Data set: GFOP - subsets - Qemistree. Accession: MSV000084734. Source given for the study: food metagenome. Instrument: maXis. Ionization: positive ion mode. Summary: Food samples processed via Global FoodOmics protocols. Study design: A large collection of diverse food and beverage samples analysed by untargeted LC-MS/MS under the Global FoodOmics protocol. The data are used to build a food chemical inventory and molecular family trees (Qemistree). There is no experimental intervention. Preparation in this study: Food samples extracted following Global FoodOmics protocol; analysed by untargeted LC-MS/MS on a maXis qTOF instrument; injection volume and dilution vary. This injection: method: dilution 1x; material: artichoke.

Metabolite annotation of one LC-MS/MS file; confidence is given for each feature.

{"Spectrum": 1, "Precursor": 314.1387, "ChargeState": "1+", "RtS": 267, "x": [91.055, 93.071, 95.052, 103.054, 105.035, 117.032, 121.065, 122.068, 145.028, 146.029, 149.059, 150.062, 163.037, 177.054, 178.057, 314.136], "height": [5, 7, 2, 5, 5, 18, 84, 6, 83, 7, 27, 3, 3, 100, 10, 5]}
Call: [M+H]+, C18H19NO4, COc1cc(C=CC(=O)NCCc2ccc(O)cc2)ccc1O, feruloyltyramine [level 2]. Belongs to Benzenoids > Phenols.
Fragment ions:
  314.136 C18H20NO4+ (precursor)
  177.054 C10H9O3+ feruloyl acylium
  149.059 C9H9O2+ from *C=Cc1ccc(O)c(OC)c1
  145.028 C9H5O2+ loss of C9H15NO2
  121.065 C8H9O+ from *CCc1ccc(O)cc1
  117.032 C8H5O+ loss of C10H15NO3
  103.054 C8H7+
  93.071 C7H9+

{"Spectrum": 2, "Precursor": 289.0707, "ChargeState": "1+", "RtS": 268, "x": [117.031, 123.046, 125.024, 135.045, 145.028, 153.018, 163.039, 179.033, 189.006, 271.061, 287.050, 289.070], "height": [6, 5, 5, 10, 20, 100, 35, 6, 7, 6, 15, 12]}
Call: Level 2: Eriodictyol | C15H12O6 | [M+H]+ | O=C1CC(c2ccc(O)c(O)c2)Oc2cc(O)cc(O)c21 Alternative with the same formula: O=C1c2cc(O)cc(O)c2OCC1c1ccc(O)c(O)c1. Compound class: Phenylpropanoids and polyketides / Flavonoids.
Fragment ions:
  289.070 C15H13O6+ (precursor)
  179.033 C9H7O4+ loss of C6H6O2
  163.039 C9H7O3+ loss of C6H6O3
  153.018 C7H5O4+ loss of C8H8O2
  145.028 C9H5O2+ loss of C6H8O4

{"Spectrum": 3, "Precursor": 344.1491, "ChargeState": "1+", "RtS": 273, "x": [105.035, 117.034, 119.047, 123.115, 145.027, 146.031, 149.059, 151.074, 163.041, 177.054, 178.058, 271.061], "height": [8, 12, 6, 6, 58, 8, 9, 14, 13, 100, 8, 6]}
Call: C19H21NO5, seen as [M+H]+. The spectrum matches n-feruloyl-3-methoxytyramine, COc1cc(C=CC(O)=NCCc2ccc(O)c(OC)c2)ccc1O (MSI level 2). Stereochemistry is not determined. Compound class: Phenylpropanoids and polyketides / Cinnamic acids and derivatives.
Fragment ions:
  177.054 C10H9O3+ loss of C9H13NO2
  149.059 C9H9O2+ loss of C10H13NO3
  117.034 C8H5O+

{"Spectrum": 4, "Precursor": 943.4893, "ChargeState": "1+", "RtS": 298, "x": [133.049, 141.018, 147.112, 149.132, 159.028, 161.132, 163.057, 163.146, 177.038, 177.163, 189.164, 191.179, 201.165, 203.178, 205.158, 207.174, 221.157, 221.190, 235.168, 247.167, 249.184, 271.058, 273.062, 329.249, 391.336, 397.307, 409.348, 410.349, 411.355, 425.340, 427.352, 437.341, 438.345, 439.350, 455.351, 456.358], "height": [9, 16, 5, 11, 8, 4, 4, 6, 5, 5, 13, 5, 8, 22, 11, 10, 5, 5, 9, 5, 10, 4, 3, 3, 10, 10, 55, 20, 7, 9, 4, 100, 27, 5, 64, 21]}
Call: Likely formula C47H74O19 ([M+H]+, ion C47H75O19+).
Fragment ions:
  455.351 C30H47O3+
  437.341 C30H45O2+
  425.340 C29H45O2+
  409.348 C29H45O+
  397.307 C27H41O2+
  391.336 C29H43+
  249.184 C16H25O2+
  235.168 C15H23O2+
  221.190 C15H25O+
  207.174 C14H23O+
  205.158 C14H21O+
  203.178 C15H23+
  191.179 C14H23+
  189.164 C14H21+
  177.163 C13H21+
  159.028 C6H7O5+
  149.132 C11H17+
  141.018 C6H5O4+
  133.049 C5H9O4+

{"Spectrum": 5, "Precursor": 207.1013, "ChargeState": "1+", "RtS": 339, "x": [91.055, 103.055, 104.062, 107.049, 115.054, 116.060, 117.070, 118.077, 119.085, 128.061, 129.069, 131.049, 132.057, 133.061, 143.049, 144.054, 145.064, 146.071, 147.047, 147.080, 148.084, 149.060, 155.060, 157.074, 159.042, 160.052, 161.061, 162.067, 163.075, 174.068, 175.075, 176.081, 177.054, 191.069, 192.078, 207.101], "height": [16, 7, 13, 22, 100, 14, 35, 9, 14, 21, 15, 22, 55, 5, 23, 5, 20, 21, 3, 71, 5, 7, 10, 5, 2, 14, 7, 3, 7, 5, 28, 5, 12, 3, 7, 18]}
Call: Composition C12H15O3+; not identified further.
Fragment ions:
  207.101 C12H15O3+ (precursor)
  177.054 C10H9O3+ loss of C2H6
  175.075 C11H11O2+ loss of CH4O
  163.075 C10H11O2+ loss of C2H4O
  160.052 C10H8O2+•
  149.060 C9H9O2+ loss of C3H6O
  147.080 C10H11O+ loss of C2H4O2
  146.071 C10H10O+•
  145.064 C10H9O+ loss of C2H6O2
  143.049 C10H7O+ loss of C2H8O2
  132.057 C9H8O+•
  131.049 C9H7O+ loss of C3H8O2
  129.069 C10H9+ loss of C2H6O3
  128.061 C10H8+•
  119.085 C9H11+ loss of C3H4O3
  117.070 C9H9+ loss of C3H6O3
  115.054 C9H7+ loss of C3H8O3
  107.049 C7H7O+ loss of C5H8O2
  104.062 C8H8+•
  103.055 C8H7+ loss of C4H8O3
  91.055 C7H7+ loss of C5H8O3

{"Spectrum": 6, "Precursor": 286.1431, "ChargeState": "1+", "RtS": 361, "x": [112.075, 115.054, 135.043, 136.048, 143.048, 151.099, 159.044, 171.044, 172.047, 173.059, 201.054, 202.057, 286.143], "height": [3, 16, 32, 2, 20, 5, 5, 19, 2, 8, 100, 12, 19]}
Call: [M+H]+ of Piperine (C17H19NO3); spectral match. O=C(C=CC=Cc1ccc2c(c1)OCO2)N1CCCCC1. (Alkaloids and derivatives).
Fragment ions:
  286.143 C17H20NO3+ (precursor)
  201.054 C12H9O3+ from *C(=O)C=CC=Cc1ccc2c(c1)OCO2
  173.059 C11H9O2+ from *C=CC=Cc1ccc2c(c1)OCO2
  171.044 C11H7O2+ loss of C6H13NO
  159.044 C10H7O2+ loss of C7H13NO
  143.048 C10H7O+ loss of C7H13NO2
  135.043 C8H7O2+ loss of C9H13NO
  115.054 C9H7+ loss of C8H13NO3
  112.075 C6H10NO+ from *C(=O)N1CCCCC1

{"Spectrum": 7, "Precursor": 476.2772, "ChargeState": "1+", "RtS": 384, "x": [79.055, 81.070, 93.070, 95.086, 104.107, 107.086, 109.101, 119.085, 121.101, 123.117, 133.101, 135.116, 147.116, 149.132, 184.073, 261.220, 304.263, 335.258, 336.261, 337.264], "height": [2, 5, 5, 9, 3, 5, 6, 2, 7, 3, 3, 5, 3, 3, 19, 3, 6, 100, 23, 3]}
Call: Composition C23H43NO7P+; not identified further. Likely class: Glycerophospholipids.
Fragment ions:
  335.258 C21H35O3+ loss of C2H8NO4P
  304.263 C20H34NO+ loss of C3H9O6P
  184.073 C5H15NO4P+
  135.116 C10H15+
  121.101 C9H13+
  109.101 C8H13+
  107.086 C8H11+
  95.086 C7H11+
  93.070 C7H9+
  81.070 C6H9+

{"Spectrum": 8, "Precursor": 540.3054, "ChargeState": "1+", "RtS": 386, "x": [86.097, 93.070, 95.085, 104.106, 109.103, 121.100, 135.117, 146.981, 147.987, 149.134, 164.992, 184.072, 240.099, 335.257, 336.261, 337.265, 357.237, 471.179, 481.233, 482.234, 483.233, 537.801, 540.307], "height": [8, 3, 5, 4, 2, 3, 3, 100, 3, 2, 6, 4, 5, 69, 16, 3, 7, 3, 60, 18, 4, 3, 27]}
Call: Likely formula C26H48NO7P ([M+Na]+, ion C26H48NNaO7P+). Likely class: Glycerophospholipids.
Fragment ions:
  540.307 C26H48NNaO7P+ (precursor)
  481.233 C23H39NaO7P+ loss of C3H9N
  335.257 C21H35O3+
  164.992 C2H7NaO5P+
  146.981 C2H5NaO4P+
  104.106 C5H14NO+
  95.085 C7H11+
  86.097 C5H12N+

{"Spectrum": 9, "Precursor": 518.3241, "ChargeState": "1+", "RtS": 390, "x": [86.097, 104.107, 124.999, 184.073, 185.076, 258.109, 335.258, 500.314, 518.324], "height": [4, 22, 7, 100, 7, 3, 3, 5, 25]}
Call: LPC 18:3, C26H48NO7P, [M+H]+; lysophosphatidylcholine by its class-specific fragments.
Fragment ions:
  518.324 C26H49NO7P+ (precursor)
  500.314 C26H47NO6P+ loss of H2O
  184.073 C5H15NO4P+
  124.999 C2H6O4P+
  104.107 C5H14NO+
  86.097 C5H12N+

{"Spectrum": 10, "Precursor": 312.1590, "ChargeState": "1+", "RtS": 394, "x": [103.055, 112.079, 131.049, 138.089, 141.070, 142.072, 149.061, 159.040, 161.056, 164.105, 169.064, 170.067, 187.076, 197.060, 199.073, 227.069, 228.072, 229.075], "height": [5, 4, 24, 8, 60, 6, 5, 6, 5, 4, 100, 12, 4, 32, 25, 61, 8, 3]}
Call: Composition C19H22NO3+; not identified further. Likely class: Benzodioxoles.
Fragment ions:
  227.069 C14H11O3+ loss of C5H11N
  197.060 C13H9O2+ loss of C6H13NO
  187.076 C12H11O2+ loss of C7H11NO
  169.064 C12H9O+ loss of C7H13NO2
  141.070 C11H9+ loss of C8H13NO3
  131.049 C9H7O+ loss of C10H15NO2

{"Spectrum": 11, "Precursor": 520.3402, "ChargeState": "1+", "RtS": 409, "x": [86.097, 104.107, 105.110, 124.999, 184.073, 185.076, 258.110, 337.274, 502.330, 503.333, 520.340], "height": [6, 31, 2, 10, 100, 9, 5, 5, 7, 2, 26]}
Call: Fragments are those of a lysophosphatidylcholine. Mass fits LPC 18:2, C26H50NO7P, as [M+H]+.
Fragment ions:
  520.340 C26H51NO7P+ (precursor)
  502.330 C26H49NO6P+ loss of H2O
  337.274 C21H37O3+ loss of C5H14NO4P
  258.110 C8H21NO6P+
  184.073 C5H15NO4P+
  124.999 C2H6O4P+
  104.107 C5H14NO+
  86.097 C5H12N+

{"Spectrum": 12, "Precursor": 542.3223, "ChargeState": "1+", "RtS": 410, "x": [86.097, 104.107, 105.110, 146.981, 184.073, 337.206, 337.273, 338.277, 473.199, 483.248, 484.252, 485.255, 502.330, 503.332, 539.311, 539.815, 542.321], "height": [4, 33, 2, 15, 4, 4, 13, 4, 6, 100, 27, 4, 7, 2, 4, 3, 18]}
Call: Likely formula C26H50NO7P ([M+Na]+, ion C26H50NNaO7P+). Likely class: Glycerophospholipids.
Fragment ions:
  502.330 C26H49NO6P+ loss of HNaO
  483.248 C23H41NaO7P+ loss of C3H9N
  337.273 C21H37O3+
  146.981 C2H5NaO4P+
  104.107 C5H14NO+

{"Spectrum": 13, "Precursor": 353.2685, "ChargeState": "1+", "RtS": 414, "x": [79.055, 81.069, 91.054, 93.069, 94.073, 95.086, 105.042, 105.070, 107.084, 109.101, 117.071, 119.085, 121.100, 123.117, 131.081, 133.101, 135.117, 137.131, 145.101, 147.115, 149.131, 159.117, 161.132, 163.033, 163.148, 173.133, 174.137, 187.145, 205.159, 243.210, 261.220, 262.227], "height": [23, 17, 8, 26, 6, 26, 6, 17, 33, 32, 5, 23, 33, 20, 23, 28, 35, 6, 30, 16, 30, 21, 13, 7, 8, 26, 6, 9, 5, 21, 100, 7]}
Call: Likely formula C21H36O4 ([M+H]+, ion C21H37O4+). Likely class: Fatty Acyls.
Fragment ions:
  261.220 C18H29O+ loss of C3H8O3
  243.210 C18H27+ loss of C3H10O4
  205.159 C14H21O+ loss of C7H16O3
  163.148 C12H19+ loss of C9H18O4
  161.132 C12H17+ loss of C9H20O4
  159.117 C12H15+ loss of C9H22O4
  145.101 C11H13+
  135.117 C10H15+
  133.101 C10H13+
  123.117 C9H15+
  121.100 C9H13+
  119.085 C9H11+
  109.101 C8H13+
  107.084 C8H11+
  105.070 C8H9+
  95.086 C7H11+
  93.069 C7H9+
  91.054 C7H7+
  81.069 C6H9+

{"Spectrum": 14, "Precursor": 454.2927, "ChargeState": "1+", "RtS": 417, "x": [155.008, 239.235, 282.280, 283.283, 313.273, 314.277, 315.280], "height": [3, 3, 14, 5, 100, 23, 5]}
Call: LPE 16:0, C21H44NO7P, [M+H]+; lysophosphatidylethanolamine by its class-specific fragments. Branching and the place of the chain on the backbone are not determined.
Fragment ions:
  313.273 C19H37O3+ loss of C2H8NO4P
  282.280 C18H36NO+ loss of C3H9O6P

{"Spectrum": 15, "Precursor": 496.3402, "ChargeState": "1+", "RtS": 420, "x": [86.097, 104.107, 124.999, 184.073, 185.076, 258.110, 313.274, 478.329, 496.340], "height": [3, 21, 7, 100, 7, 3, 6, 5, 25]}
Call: Level 3: LPC 16:0 | C24H50NO7P | [M+H]+.
Fragment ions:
  496.340 C24H51NO7P+ (precursor)
  478.329 C24H49NO6P+ loss of H2O
  313.274 C19H37O3+ loss of C5H14NO4P
  184.073 C5H15NO4P+
  124.999 C2H6O4P+
  104.107 C5H14NO+

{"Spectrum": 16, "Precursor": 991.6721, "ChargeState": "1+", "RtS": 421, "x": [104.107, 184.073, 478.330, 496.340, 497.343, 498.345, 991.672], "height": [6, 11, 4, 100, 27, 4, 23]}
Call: Composition C48H101N2O14P2+; not identified further. Likely class: Glycerophospholipids.
Fragment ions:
  991.672 C48H101N2O14P2+ (precursor)
  184.073 C5H15NO4P+
  104.107 C5H14NO+

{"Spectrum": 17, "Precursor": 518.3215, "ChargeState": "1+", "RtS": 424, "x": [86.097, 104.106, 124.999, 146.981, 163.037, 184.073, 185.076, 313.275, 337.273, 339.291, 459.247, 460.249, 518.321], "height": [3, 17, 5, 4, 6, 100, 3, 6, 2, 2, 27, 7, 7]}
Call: Composition C24H50NNaO7P+; not identified further. Likely class: Glycerophospholipids.
Fragment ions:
  518.321 C24H50NNaO7P+ (precursor)
  459.247 C21H41NaO7P+ loss of C3H9N
  313.275 C19H37O3+
  146.981 C2H5NaO4P+
  104.106 C5H14NO+

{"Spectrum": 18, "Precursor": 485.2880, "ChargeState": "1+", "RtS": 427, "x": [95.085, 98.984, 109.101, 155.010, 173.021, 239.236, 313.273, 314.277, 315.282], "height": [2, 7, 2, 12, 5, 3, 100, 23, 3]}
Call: LPG 16:0, C22H45O9P, [M+H]+ (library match). Belongs to lysophosphatidylglycerol.
Fragment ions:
  313.273 C19H37O3+ loss of C3H9O6P
  239.236 C16H31O+
  173.021 C3H10O6P+
  155.010 C3H8O5P+
  109.101 C8H13+
